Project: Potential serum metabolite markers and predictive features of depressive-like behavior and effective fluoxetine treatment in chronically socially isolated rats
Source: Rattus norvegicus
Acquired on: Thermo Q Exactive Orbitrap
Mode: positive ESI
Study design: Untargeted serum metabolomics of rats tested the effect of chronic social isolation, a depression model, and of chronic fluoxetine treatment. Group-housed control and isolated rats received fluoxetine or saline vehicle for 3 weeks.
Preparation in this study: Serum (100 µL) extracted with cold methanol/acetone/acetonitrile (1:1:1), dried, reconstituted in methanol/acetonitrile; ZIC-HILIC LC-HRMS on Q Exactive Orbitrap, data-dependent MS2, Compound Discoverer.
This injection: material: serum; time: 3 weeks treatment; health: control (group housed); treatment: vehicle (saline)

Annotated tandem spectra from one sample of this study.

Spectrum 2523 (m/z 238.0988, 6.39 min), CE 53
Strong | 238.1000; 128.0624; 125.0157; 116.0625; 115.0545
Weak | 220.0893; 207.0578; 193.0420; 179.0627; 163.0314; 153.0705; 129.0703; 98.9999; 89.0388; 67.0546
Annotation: C13H16ClNO, [M+H]+: Ketamine or an isomer (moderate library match). CNC1(c2ccccc2Cl)CCCCC1=O. (Benzenoids > Benzene and substituted derivatives).
Peak assignments: 238.1000: C13H17ClNO+ (precursor); 163.0314: C10H8Cl+; 129.0703: C10H9+; 128.0624: C10H8+•; 125.0157: C7H6Cl+; 116.0625: C9H8+•; 115.0545: C9H7+; 98.9999: C5H4Cl+; 89.0388: C7H5+; 67.0546: C5H7+

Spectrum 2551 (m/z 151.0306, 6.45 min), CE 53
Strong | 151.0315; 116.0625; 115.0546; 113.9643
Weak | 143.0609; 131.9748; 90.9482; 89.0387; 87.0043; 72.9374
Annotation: Ion formula C9H8Cl+; adduct and structure open. Possibly formed in the source. (p = 0.99).
Peak assignments: 151.0315: C9H8Cl+ (precursor); 116.0625: C9H8+•; 115.0546: C9H7+; 89.0387: C7H5+

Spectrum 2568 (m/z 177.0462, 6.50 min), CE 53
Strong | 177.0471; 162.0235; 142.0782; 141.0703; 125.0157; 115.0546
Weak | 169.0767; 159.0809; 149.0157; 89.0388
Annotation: Ion formula C11H10Cl+; adduct and structure open. Possibly formed in the source. (p = 0.99).
Peak assignments: 177.0471: C11H10Cl+ (precursor); 162.0235: C10H7Cl+•; 149.0157: C9H6Cl+; 142.0782: C11H10+•; 141.0703: C11H9+; 125.0157: C7H6Cl+; 115.0546: C9H7+

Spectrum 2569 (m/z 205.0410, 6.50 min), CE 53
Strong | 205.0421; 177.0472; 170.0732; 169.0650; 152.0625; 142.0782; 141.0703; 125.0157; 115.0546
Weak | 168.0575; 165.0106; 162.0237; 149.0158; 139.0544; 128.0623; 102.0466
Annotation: Ion formula C12H10ClO+; adduct and structure open. (p = 0.99).
Peak assignments: 205.0421: C12H10ClO+ (precursor); 177.0472: C11H10Cl+; 170.0732: C12H10O+•; 169.0650: C12H9O+; 165.0106: C9H6ClO+; 152.0625: C12H8+•; 149.0158: C9H6Cl+; 142.0782: C11H10+•; 141.0703: C11H9+; 139.0544: C11H7+; 125.0157: C7H6Cl+; 115.0546: C9H7+
Ranked candidates: Clc1ccccc1C=Cc1ccco1 as [M+H]+ (in silico), p=13%; 1-(7-chloro-1-benzofuran-2-yl)but-3-en-1-ol, C=CCC(O)c1cc2cccc(Cl)c2o1 as [M+H-H2O]+, p=9%; 2-[(E)-2-(4-chlorophenyl)ethenyl]furan, Clc1ccc(C=Cc2ccco2)cc1 as [M+H]+, p=8%; (7-chloro-1-benzofuran-2-yl)-cyclopropylmethanol, OC(c1cc2cccc(Cl)c2o1)C1CC1 as [M+H-H2O]+, p=7%; none of these, p=63%

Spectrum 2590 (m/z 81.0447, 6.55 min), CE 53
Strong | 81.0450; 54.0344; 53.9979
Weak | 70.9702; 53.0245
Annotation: Ion formula C4H5N2+; adduct and structure open. (p = 0.99).
Peak assignments: 81.0450: C4H5N2+ (precursor); 54.0344: C3H4N+
Ranked candidates for C4H4N2 [M+H]+: Pyrimidine, c1cncnc1, p=14%; Pyrazine, c1cnccn1, p=8%; none of these, p=78%

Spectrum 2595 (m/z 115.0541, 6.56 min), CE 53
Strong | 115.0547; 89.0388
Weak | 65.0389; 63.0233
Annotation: Ion formula C9H7+; adduct and structure open. (p = 1.00).
Peak assignments: 115.0547: C9H7+ (precursor); 89.0388: C7H5+; 65.0389: C5H5+; 63.0233: C5H3+

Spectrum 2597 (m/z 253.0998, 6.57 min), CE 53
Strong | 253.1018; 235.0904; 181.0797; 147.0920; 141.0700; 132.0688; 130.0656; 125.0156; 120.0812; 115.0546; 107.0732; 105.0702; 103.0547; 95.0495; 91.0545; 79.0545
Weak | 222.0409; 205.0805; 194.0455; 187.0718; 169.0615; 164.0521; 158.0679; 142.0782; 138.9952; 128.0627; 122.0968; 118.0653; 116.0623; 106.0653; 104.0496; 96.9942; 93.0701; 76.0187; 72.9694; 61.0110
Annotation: C12H17N2O2S+; most likely C12H16N2O2S as [M+H]+. No structure assigned. Class: Benzene and substituted derivatives. (p = 0.94).
Peak assignments: 253.1018: C12H17N2O2S+ (precursor); 235.0904: C12H15N2OS+; 205.0805: C11H13N2S+; 181.0797: C9H13N2S+; 147.0920: C9H11N2+; 141.0700: C11H9+; 132.0688: C8H8N2+•; 130.0656: C9H8N+; 122.0968: C8H12N+; 120.0812: C8H10N+; 118.0653: C8H8N+; 115.0546: C9H7+; 107.0732: C7H9N+•; 106.0653: C7H8N+; 105.0702: C8H9+; 104.0496: C7H6N+; 103.0547: C8H7+; 95.0495: C6H7O+; 93.0701: C7H9+; 91.0545: C7H7+; 79.0545: C6H7+; 61.0110: C2H5S+

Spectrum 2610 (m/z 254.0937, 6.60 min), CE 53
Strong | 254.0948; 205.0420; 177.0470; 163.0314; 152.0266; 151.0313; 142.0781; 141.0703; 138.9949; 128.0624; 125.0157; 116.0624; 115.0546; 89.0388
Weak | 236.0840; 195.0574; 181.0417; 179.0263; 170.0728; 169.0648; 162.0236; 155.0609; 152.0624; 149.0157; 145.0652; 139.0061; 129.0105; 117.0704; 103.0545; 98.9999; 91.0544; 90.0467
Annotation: C13H17ClNO2+; most likely C13H16ClNO2 as [M+H]+. No structure assigned. (p = 0.95).
Peak assignments: 254.0948: C13H17ClNO2+ (precursor); 236.0840: C13H15ClNO+; 205.0420: C12H10ClO+; 195.0574: C11H12ClO+; 179.0263: C10H8ClO+; 177.0470: C11H10Cl+; 170.0728: C9H13ClN+; 163.0314: C10H8Cl+; 152.0266: C8H7ClN+; 151.0313: C9H8Cl+; 149.0157: C9H6Cl+; 145.0652: C10H9O+; 142.0781: C11H10+•; 141.0703: C11H9+; 138.9949: C7H4ClO+; 129.0105: C6H6ClO+; 128.0624: C10H8+•; 125.0157: C7H6Cl+; 116.0624: C9H8+•; 115.0546: C9H7+; 98.9999: C5H4Cl+; 89.0388: C7H5+
Ranked candidates for C13H16ClNO2 [M+H]+: Cyclohexanone, 2-(2-chlorophenyl)-6-hydroxy-2-(methylamino), CNC1(c2ccccc2Cl)CCCC(O)C1=O, p=48%; CNC1(c2ccccc2Cl)CCC(O)CC1=O, p=6%; none of these, p=46%

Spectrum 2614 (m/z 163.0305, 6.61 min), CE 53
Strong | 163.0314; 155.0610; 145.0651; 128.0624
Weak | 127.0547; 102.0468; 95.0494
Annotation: Ion formula C10H8Cl+; adduct and structure open. Possibly formed in the source. (p = 0.99).
Peak assignments: 163.0314: C10H8Cl+ (precursor); 128.0624: C10H8+•; 127.0547: C10H7+

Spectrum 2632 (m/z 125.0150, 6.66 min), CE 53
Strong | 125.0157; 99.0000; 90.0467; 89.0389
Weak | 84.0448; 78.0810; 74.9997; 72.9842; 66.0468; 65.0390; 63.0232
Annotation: Ion formula C7H6Cl+; adduct and structure open. (p = 0.99) Possibly an in-source product of 2610.
Peak assignments: 125.0157: C7H6Cl+ (precursor); 99.0000: C5H4Cl+; 90.0467: C7H6+•; 89.0389: C7H5+; 74.9997: C3H4Cl+; 72.9842: C3H2Cl+; 65.0390: C5H5+; 63.0232: C5H3+

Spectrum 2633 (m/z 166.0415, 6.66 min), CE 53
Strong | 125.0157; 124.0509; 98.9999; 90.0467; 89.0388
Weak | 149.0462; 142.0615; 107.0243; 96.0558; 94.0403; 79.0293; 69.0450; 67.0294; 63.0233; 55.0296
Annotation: Ion formula C9H9ClN+; adduct and structure open. Class: Benzene and substituted derivatives. (p = 0.99).
Peak assignments: 125.0157: C7H6Cl+; 98.9999: C5H4Cl+; 90.0467: C7H6+•; 89.0388: C7H5+

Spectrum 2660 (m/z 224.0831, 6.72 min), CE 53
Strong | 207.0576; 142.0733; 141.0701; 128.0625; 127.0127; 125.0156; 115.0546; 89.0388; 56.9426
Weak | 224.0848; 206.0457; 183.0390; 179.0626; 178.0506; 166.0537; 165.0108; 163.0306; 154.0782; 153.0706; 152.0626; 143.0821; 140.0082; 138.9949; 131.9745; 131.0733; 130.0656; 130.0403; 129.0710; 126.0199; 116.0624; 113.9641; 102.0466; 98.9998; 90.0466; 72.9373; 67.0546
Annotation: Ion formula C12H15ClNO+; adduct and structure open. (p = 0.99).
Peak assignments: 224.0848: C12H15ClNO+ (precursor); 207.0576: C12H12ClO+; 179.0626: C11H12Cl+; 165.0108: C9H6ClO+; 141.0701: C11H9+; 130.0656: C9H8N+; 129.0710: C10H9+; 128.0625: C10H8+•; 125.0156: C7H6Cl+; 115.0546: C9H7+; 98.9998: C5H4Cl+; 89.0388: C7H5+; 67.0546: C5H7+

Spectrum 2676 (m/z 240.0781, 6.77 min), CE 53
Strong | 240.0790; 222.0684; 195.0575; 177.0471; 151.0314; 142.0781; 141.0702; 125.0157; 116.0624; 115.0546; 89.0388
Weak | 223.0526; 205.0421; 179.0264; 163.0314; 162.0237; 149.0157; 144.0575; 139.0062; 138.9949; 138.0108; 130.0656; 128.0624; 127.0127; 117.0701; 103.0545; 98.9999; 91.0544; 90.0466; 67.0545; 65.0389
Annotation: Ion formula C12H15ClNO2+; adduct and structure open. Class: Benzene and substituted derivatives. (p = 1.00).
Peak assignments: 240.0790: C12H15ClNO2+ (precursor); 222.0684: C12H13ClNO+; 205.0421: C12H10ClO+; 195.0575: C11H12ClO+; 179.0264: C10H8ClO+; 177.0471: C11H10Cl+; 151.0314: C9H8Cl+; 149.0157: C9H6Cl+; 142.0781: C11H10+•; 141.0702: C11H9+; 138.9949: C7H4ClO+; 125.0157: C7H6Cl+; 117.0701: C9H9+; 116.0624: C9H8+•; 115.0546: C9H7+; 103.0545: C8H7+; 98.9999: C5H4Cl+; 89.0388: C7H5+

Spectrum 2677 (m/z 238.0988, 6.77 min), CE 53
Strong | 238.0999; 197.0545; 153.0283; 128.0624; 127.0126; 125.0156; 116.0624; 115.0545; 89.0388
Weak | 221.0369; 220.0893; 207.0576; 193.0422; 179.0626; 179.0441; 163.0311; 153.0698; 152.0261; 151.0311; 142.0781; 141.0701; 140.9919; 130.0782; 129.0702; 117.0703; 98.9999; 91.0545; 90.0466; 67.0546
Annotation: Ion formula C13H17ClNO+; adduct and structure open. Class: Benzene and substituted derivatives. (p = 1.00).
Peak assignments: 238.0999: C13H17ClNO+ (precursor); 220.0893: C13H15ClN+; 207.0576: C12H12ClO+; 193.0422: C11H10ClO+; 179.0626: C11H12Cl+; 163.0311: C10H8Cl+; 141.0701: C11H9+; 129.0702: C10H9+; 128.0624: C10H8+•; 125.0156: C7H6Cl+; 116.0624: C9H8+•; 115.0545: C9H7+; 89.0388: C7H5+

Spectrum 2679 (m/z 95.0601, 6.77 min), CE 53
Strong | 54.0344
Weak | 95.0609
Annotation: Ion formula C5H7N2+; adduct and structure open. (p = 1.00).
Peak assignments: 95.0609: C5H7N2+ (precursor); 54.0344: C3H4N+

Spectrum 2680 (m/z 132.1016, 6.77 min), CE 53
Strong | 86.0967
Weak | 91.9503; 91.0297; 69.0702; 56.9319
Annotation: C6H14NO2+; most likely C6H13NO2 as [M+H]+. No structure assigned. Class: Carboxylic acids and derivatives. (p = 0.97).
Peak assignments: 86.0967: C5H12N+; 69.0702: C5H9+
Ranked candidates for C6H13NO2 [M+H]+: Leucine, CC(C)CC(N)C(=O)O, p=38%; Norleucine, CCCCC(N)C(=O)O, p=7%; Isoleucine, CCC(C)C(N)C(=O)O, p=4%; none of these, p=51%

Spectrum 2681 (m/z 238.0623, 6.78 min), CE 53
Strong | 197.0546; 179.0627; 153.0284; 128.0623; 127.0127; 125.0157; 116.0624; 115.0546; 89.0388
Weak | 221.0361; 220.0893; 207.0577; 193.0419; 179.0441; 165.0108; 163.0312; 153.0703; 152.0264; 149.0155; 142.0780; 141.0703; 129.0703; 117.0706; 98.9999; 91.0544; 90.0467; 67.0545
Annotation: Ion formula C12H13ClNO2+; adduct and structure open. Class: Benzene and substituted derivatives. (p = 0.95).
Peak assignments: 193.0419: C11H10ClO+; 179.0627: C11H12Cl+; 163.0312: C10H8Cl+; 141.0703: C11H9+; 129.0703: C10H9+; 128.0623: C10H8+•; 125.0157: C7H6Cl+; 116.0624: C9H8+•; 115.0546: C9H7+; 98.9999: C5H4Cl+; 89.0388: C7H5+

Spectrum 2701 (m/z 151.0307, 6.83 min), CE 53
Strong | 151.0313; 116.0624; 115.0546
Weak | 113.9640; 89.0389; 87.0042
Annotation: Ion formula C9H8Cl+; adduct and structure open. Possibly formed in the source. (p = 0.99).
Peak assignments: 151.0313: C9H8Cl+ (precursor); 116.0624: C9H8+•; 115.0546: C9H7+; 89.0389: C7H5+
